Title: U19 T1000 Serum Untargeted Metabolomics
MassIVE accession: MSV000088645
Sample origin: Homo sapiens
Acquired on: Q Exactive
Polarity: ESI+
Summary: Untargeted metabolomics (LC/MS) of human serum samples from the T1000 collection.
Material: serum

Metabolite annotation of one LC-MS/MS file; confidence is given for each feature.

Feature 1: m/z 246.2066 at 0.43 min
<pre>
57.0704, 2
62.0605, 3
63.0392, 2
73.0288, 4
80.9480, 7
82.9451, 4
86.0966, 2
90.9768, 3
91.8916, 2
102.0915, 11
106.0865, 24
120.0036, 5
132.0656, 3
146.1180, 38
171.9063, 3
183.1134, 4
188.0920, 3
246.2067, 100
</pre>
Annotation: Composition C13H28NO3+; not identified further. (p = 1.00).
Peaks: 246.2067 C13H28NO3+ precursor; 146.1180 C7H16NO2+; 132.0656 C5H10NO3+; 106.0865 C4H12NO2+; 102.0915 C5H12NO+; 86.0966 C5H12N+; 73.0288 C3H5O2+; 62.0605 C2H8NO+; 57.0704 C4H9+

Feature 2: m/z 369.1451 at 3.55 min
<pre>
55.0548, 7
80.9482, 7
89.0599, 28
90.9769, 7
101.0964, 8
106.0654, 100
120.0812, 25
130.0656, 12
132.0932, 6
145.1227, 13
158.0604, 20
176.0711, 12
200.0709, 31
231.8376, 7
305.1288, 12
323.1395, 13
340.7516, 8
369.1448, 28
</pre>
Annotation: Likely formula C20H20N2O5 ([M+H]+, ion C20H21N2O5+). (p = 0.81).
Peaks: 369.1448 C20H21N2O5+ precursor; 323.1395 C19H19N2O3+; 305.1288 C19H17N2O2+; 200.0709 C12H10NO2+; 176.0711 C10H10NO2+; 158.0604 C10H8NO+; 130.0656 C9H8N+; 120.0812 C8H10N+; 106.0654 C7H8N+; 101.0964 C6H13O+; 55.0548 C4H7+

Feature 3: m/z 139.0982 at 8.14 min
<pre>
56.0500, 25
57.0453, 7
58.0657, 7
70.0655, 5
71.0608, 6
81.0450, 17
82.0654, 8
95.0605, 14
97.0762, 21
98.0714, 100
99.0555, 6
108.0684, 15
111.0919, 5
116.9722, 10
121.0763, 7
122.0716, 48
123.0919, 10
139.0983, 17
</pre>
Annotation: Composition C6H11N4+; not identified further. (p = 1.00).
Peaks: 139.0983 C6H11N4+ precursor; 122.0716 C6H8N3+; 98.0714 C4H8N3+; 97.0762 C5H9N2+; 95.0605 C5H7N2+; 82.0654 C5H8N+; 81.0450 C4H5N2+; 71.0608 C3H7N2+; 70.0655 C4H8N+; 58.0657 C3H8N+; 57.0453 C2H5N2+; 56.0500 C3H6N+

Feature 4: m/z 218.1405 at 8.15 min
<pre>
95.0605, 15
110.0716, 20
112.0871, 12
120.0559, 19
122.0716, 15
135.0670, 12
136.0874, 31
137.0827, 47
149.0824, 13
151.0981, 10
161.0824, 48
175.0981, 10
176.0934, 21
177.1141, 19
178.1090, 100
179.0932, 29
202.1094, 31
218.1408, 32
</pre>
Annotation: Tentative composition C11H16N5+. This ion alone may not settle the call. (p = 0.88).
Peaks: 218.1408 C11H16N5+ precursor; 202.1094 C10H12N5+; 178.1090 C8H12N5+; 176.0934 C8H10N5+; 175.0981 C9H11N4+; 161.0824 C8H9N4+; 151.0981 C7H11N4+; 149.0824 C7H9N4+; 137.0827 C6H9N4+; 136.0874 C7H10N3+; 135.0670 C6H7N4+; 122.0716 C6H8N3+; 120.0559 C6H6N3+; 112.0871 C5H10N3+; 110.0716 C5H8N3+; 95.0605 C5H7N2+
